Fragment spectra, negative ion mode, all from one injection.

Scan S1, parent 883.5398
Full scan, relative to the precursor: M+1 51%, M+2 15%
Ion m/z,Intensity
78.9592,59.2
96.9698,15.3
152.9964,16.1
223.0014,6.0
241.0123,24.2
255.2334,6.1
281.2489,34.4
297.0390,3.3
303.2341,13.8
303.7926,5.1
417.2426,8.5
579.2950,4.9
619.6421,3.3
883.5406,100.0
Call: Lipid: PI 18:1_20:4 (C47H81O13P, [M-H]-). Double-bond positions are not determined. Retention 709 s. CE 40.
Peak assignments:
883.5406 C47H80O13P- precursor
579.2950 C27H48O11P-
303.2341 C20H31O2-
297.0390 C9H14O9P-
281.2489 C18H33O2-
255.2334 C16H31O2-
241.0123 C6H10O8P-
223.0014 C6H8O7P-
152.9964 C3H6O5P-
96.9698 H2O4P-
78.9592 O3P-

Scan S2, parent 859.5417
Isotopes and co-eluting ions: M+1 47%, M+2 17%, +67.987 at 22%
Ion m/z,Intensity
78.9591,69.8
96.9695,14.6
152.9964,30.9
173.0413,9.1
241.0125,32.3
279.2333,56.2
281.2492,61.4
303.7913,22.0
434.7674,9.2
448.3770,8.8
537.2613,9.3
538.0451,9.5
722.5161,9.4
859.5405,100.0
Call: [M-H]- of PI 18:1_18:2, C45H81O13P (rule-based lipid annotation). Retention 710 s. CE 40.
Peak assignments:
859.5405 C45H80O13P- precursor
281.2492 C18H33O2-
279.2333 C18H31O2-
241.0125 C6H10O8P-
152.9964 C3H6O5P-
96.9695 H2O4P-
78.9591 O3P-

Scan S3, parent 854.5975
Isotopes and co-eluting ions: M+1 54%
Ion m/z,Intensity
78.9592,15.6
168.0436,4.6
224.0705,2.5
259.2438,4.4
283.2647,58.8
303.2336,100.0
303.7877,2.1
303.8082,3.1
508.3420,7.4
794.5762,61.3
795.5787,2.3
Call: phosphatidylcholine; PC 18:0_20:4; C46H84NO8P; [M+HCOO]-. Retention 710 s. CE 40.
Peak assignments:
508.3420 C25H51NO7P-
303.2336 C20H31O2-
283.2647 C18H35O2-
259.2438 C19H31-
168.0436 C4H11NO4P-
78.9592 O3P-

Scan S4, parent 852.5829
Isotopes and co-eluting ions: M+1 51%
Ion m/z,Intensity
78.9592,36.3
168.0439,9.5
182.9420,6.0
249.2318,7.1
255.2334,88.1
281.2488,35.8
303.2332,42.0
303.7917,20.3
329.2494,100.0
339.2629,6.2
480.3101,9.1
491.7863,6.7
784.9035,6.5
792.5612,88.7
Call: phosphatidylcholine; PC 38:5; C46H82NO8P; [M+HCOO]-. Retention 710 s. CE 40.
Peak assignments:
480.3101 C23H47NO7P-
329.2494 C22H33O2-
303.2332 C20H31O2-
281.2488 C18H33O2-
255.2334 C16H31O2-
168.0439 C4H11NO4P-
78.9592 O3P-

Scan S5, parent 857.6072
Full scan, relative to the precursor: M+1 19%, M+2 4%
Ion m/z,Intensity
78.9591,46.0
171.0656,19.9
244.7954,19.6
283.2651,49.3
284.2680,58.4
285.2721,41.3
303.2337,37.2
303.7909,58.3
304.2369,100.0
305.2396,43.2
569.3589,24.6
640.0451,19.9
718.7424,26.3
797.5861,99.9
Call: Unknown. Retention 711 s. CE 40.

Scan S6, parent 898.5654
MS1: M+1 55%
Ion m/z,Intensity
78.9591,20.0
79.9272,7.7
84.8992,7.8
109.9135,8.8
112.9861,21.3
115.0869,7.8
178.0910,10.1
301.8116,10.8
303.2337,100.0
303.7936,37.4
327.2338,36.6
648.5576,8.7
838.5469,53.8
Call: Level 3: PC 20:4_22:6 | C50H80NO8P | [M+HCOO]-. Retention 711 s. CE 40.
Peak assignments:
648.5576 C40H74NO5-
327.2338 C22H31O2-
303.2337 C20H31O2-
78.9591 O3P-

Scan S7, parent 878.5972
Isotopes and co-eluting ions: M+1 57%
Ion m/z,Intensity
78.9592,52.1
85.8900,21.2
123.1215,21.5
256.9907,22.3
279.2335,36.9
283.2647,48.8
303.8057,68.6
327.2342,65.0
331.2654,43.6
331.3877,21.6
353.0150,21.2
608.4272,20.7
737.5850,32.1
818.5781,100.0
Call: Lipid: PC 40:6 (C48H84NO8P, [M+HCOO]-). Retention 713 s. CE 40.
Peak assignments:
737.5850 C44H82O6P- (C5H3NO4 lost)
331.2654 C22H35O2-
327.2342 C22H31O2-
283.2647 C18H35O2-
279.2335 C18H31O2-
78.9592 O3P-

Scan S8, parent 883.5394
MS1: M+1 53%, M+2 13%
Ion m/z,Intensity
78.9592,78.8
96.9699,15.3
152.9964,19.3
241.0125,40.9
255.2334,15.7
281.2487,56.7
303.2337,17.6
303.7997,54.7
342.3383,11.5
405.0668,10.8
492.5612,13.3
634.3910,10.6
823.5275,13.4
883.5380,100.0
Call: [M-H]- of PI 18:1_20:4, C47H81O13P (rule-based lipid annotation). Retention 713 s. CE 40.
Peak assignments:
883.5380 C47H80O13P- precursor
303.2337 C20H31O2-
281.2487 C18H33O2-
255.2334 C16H31O2-
241.0125 C6H10O8P-
152.9964 C3H6O5P-
96.9699 H2O4P-
78.9592 O3P-

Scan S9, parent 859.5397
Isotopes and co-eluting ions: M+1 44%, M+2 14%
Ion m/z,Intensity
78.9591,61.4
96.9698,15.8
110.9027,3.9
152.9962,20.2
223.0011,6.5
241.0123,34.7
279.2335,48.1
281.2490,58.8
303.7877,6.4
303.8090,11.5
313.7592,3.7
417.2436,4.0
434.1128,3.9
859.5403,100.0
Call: Head-group and chain ions give phosphatidylinositol: PI 18:1_18:2, C45H81O13P, [M-H]-. Retention 713 s. CE 40.
Peak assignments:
859.5403 C45H80O13P- precursor
281.2490 C18H33O2-
279.2335 C18H31O2-
241.0123 C6H10O8P-
223.0011 C6H8O7P-
152.9962 C3H6O5P-
96.9698 H2O4P-
78.9591 O3P-

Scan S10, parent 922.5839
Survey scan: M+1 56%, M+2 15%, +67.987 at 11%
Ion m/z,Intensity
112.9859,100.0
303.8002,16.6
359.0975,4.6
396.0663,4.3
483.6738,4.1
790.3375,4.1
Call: The ion is C48H86NNaO12P-. This ion alone may not settle the call. Retention 714 s. CE 40.
Peak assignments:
112.9859 C2H2NaO4-

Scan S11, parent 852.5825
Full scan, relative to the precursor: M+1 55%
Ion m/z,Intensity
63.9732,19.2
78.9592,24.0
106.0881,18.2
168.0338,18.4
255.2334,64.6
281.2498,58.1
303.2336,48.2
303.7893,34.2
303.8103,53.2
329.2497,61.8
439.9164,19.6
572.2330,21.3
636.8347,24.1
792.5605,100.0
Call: PC 38:5, C46H82NO8P, [M+HCOO]-; phosphatidylcholine by its class-specific fragments. Retention 714 s. CE 40.
Peak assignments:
329.2497 C22H33O2-
303.2336 C20H31O2-
281.2498 C18H33O2-
255.2334 C16H31O2-
106.0881 C4H12NO2-
78.9592 O3P-

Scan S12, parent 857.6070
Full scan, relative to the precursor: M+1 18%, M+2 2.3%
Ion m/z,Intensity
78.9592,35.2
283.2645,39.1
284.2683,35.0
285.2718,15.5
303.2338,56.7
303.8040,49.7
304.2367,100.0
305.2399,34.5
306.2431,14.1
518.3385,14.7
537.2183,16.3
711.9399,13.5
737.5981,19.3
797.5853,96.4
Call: No annotation. Retention 714 s. CE 40.

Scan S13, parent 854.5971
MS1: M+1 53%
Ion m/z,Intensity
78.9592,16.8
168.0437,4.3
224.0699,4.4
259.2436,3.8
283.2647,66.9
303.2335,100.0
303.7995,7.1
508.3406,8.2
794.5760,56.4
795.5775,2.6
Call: Level 3: PC 18:0_20:4 | C46H84NO8P | [M+HCOO]-. Retention 717 s. CE 40.
Peak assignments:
508.3406 C25H51NO7P-
303.2335 C20H31O2-
283.2647 C18H35O2-
224.0699 C7H15NO5P-
168.0437 C4H11NO4P-
78.9592 O3P-

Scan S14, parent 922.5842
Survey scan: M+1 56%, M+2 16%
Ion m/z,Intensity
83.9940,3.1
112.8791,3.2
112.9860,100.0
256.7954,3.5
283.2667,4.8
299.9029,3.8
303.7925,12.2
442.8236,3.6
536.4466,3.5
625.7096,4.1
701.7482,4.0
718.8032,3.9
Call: The ion is C48H86NNaO12P-. This ion alone may not settle the call. Retention 718 s. CE 40.
Peak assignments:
112.9860 C2H2NaO4-

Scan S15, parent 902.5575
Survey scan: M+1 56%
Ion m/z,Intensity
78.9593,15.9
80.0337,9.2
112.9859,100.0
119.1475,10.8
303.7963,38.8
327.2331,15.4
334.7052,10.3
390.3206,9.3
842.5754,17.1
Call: The ion is C48H82NNaO11P-. This ion alone may not settle the call. Retention 719 s. CE 40.
Peak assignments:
327.2331 C22H31O2-
112.9859 C2H2NaO4-
78.9593 O3P-

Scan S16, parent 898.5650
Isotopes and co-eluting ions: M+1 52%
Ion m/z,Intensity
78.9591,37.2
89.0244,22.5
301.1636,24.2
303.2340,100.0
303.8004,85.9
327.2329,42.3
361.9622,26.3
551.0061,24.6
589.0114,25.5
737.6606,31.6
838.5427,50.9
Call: phosphatidylcholine; PC 20:4_22:6; C50H80NO8P; [M+HCOO]-. Retention 719 s. CE 40.
Peak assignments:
838.5427 C49H77NO8P- (C2H4O2 lost)
327.2329 C22H31O2-
303.2340 C20H31O2-
89.0244 C3H5O3-
78.9591 O3P-

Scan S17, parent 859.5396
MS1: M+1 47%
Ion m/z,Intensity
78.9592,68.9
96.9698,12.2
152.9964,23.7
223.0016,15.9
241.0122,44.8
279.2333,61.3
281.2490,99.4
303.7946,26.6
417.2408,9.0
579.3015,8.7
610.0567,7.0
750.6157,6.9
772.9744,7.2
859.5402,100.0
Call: Head-group and chain ions give phosphatidylinositol: PI 18:1_18:2, C45H81O13P, [M-H]-. Retention 720 s. CE 40.
Peak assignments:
859.5402 C45H80O13P- precursor
417.2408 C21H38O6P-
281.2490 C18H33O2-
279.2333 C18H31O2-
241.0122 C6H10O8P-
223.0016 C6H8O7P-
152.9964 C3H6O5P-
96.9698 H2O4P-
78.9592 O3P-

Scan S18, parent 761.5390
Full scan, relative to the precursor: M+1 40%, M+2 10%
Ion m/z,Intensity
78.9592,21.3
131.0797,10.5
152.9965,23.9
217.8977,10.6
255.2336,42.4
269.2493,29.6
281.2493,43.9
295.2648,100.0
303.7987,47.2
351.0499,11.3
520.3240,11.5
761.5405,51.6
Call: phosphatidylglycerol (or its isomer BMP); PG 35:1; C41H79O10P; [M-H]-. Retention 721 s. CE 40.
Peak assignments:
761.5405 C41H78O10P- precursor
295.2648 C19H35O2-
281.2493 C18H33O2-
269.2493 C17H33O2-
255.2336 C16H31O2-
152.9965 C3H6O5P-
78.9592 O3P-

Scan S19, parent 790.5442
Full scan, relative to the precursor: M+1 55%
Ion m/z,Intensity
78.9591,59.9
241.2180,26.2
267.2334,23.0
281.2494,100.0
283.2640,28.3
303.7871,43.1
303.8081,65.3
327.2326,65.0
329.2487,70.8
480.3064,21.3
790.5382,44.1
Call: Lipid PE 40:6 (C45H78NO8P, [M-H]-); chains and positions are not fixed. Retention 721 s. CE 40.
Peak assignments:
790.5382 C45H77NO8P- precursor
329.2487 C22H33O2-
283.2640 C18H35O2-
281.2494 C18H33O2-
267.2334 C17H31O2-
241.2180 C15H29O2-
78.9591 O3P-

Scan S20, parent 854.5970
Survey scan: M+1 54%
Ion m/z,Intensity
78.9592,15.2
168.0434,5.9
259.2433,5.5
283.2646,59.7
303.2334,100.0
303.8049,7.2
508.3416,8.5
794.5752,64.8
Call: phosphatidylcholine; PC 18:0_20:4; C46H84NO8P; [M+HCOO]-. Retention 722 s. CE 40.
Peak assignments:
794.5752 C45H81NO8P- (C2H4O2 lost)
508.3416 C25H51NO7P-
303.2334 C20H31O2-
283.2646 C18H35O2-
259.2433 C19H31-
168.0434 C4H11NO4P-
78.9592 O3P-

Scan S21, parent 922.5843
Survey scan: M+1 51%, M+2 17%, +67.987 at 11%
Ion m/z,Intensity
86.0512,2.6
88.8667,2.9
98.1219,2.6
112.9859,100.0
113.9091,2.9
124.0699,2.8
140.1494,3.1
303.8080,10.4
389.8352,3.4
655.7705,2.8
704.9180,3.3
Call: The ion is C48H86NNaO12P-. This ion alone may not settle the call. Retention 722 s. CE 40.
Peak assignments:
112.9859 C2H2NaO4-

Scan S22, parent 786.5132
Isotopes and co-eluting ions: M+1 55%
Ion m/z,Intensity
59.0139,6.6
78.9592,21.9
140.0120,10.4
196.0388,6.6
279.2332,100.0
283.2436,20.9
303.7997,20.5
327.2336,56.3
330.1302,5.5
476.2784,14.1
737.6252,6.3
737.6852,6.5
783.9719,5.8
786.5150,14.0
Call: [M-H]- of PE 18:2_22:6, C45H74NO8P (rule-based lipid annotation). Retention 722 s. CE 40.
Peak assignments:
786.5150 C45H73NO8P- precursor
476.2784 C23H43NO7P-
330.1302 C25H16N-
327.2336 C22H31O2-
283.2436 C21H31-
279.2332 C18H31O2-
196.0388 C5H11NO5P-
140.0120 C2H7NO4P-
78.9592 O3P-
59.0139 C2H3O2-

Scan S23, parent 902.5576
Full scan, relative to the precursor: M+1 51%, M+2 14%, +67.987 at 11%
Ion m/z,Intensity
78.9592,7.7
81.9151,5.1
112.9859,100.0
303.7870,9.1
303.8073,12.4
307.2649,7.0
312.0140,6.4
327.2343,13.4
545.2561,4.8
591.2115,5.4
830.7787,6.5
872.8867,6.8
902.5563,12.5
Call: The ion is C48H82NNaO11P-. This ion alone may not settle the call. Retention 724 s. CE 40.
Peak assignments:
902.5563 C48H82NNaO11P- precursor
327.2343 C22H31O2-
307.2649 C20H35O2-
112.9859 C2H2NaO4-
78.9592 O3P-

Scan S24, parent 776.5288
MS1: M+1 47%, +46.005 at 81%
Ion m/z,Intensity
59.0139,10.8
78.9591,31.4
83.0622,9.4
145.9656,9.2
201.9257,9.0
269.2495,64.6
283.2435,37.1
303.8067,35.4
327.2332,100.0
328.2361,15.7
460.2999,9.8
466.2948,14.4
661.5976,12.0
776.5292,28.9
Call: Likely formula C44H76NO8P ([M-H]-, ion C44H75NO8P-). Likely class: Glycerophospholipids. Retention 724 s. CE 40.
Peak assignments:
776.5292 C44H75NO8P- precursor
466.2948 C22H45NO7P-
460.2999 C27H43NO3P-
327.2332 C22H31O2-
283.2435 C21H31-
269.2495 C17H33O2-
145.9656 C3HNO4P-
78.9591 O3P-
59.0139 C2H3O2-

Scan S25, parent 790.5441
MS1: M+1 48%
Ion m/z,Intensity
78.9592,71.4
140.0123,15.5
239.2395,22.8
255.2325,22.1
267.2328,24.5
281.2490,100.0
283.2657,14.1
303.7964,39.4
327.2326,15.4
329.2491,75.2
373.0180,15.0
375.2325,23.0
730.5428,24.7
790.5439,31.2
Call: phosphatidylethanolamine; PE 18:1_22:5; C45H78NO8P; [M-H]-. Chain lengths come from the fragments; sn-positions and double-bond positions are open. Retention 725 s. CE 40.
Peak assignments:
790.5439 C45H77NO8P- precursor
329.2491 C22H33O2-
283.2657 C18H35O2-
281.2490 C18H33O2-
267.2328 C17H31O2-
255.2325 C16H31O2-
239.2395 C16H31O-
140.0123 C2H7NO4P-
78.9592 O3P-

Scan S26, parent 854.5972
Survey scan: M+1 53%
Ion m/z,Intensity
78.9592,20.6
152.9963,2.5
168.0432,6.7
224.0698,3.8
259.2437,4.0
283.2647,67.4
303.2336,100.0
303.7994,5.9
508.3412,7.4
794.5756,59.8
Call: phosphatidylcholine; PC 18:0_20:4; C46H84NO8P; [M+HCOO]-. Retention 726 s. CE 40.
Peak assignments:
794.5756 C45H81NO8P- (C2H4O2 lost)
508.3412 C25H51NO7P-
303.2336 C20H31O2-
283.2647 C18H35O2-
168.0432 C4H11NO4P-
78.9592 O3P-

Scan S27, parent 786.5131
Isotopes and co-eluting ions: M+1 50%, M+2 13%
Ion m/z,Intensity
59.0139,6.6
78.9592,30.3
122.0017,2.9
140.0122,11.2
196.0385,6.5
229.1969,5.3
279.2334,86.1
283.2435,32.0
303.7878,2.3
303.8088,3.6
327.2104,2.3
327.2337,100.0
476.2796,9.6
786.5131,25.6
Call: Head-group and chain ions give phosphatidylethanolamine: PE 18:2_22:6, C45H74NO8P, [M-H]-. Retention 726 s. CE 40.
Peak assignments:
786.5131 C45H73NO8P- precursor
327.2337 C22H31O2-
283.2435 C21H31-
279.2334 C18H31O2-
229.1969 C17H25-
196.0385 C5H11NO5P-
140.0122 C2H7NO4P-
78.9592 O3P-
59.0139 C2H3O2-

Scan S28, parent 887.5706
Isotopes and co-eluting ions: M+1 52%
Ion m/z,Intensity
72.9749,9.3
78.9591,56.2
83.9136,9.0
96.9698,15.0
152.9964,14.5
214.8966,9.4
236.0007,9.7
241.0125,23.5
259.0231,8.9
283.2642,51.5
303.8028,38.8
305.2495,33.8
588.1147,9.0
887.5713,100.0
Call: PI 18:0_20:3, C47H85O13P, [M-H]-; phosphatidylinositol by its class-specific fragments. Chain lengths come from the fragments; sn-positions and double-bond positions are open. Retention 726 s. CE 40.
Peak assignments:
887.5713 C47H84O13P- precursor
305.2495 C20H33O2-
283.2642 C18H35O2-
259.0231 C6H12O9P-
241.0125 C6H10O8P-
152.9964 C3H6O5P-
96.9698 H2O4P-
78.9591 O3P-

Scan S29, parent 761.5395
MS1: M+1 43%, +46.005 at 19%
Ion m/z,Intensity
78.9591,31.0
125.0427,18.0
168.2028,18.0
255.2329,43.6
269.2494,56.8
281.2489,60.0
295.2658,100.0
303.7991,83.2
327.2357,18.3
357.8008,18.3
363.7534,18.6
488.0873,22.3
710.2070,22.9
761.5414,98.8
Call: No annotation. Retention 727 s. CE 40.

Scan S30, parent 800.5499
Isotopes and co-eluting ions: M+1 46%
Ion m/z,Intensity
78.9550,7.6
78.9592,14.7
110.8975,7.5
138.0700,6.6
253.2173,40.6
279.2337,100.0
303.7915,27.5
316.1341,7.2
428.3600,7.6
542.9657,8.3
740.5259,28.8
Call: [M+HCOO]- of PC 16:1_18:2, C42H78NO8P (rule-based lipid annotation). Retention 727 s. CE 40.
Peak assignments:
740.5259 C41H75NO8P- (C2H4O2 lost)
279.2337 C18H31O2-
253.2173 C16H29O2-
78.9592 O3P-

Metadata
Species: Homo sapiens
MS platform: Thermo Q Exactive HF-X Orbitrap
Method: reversed phase C18, negative mode
Material: monocytes (cultured cells)
Treatment: untreated control
Run details: chromatography: Reversed phase; ACQUITY UPLC BEH C18 (100 x 2.1mm,1.7um); sample source: Cultured cells
Dataset: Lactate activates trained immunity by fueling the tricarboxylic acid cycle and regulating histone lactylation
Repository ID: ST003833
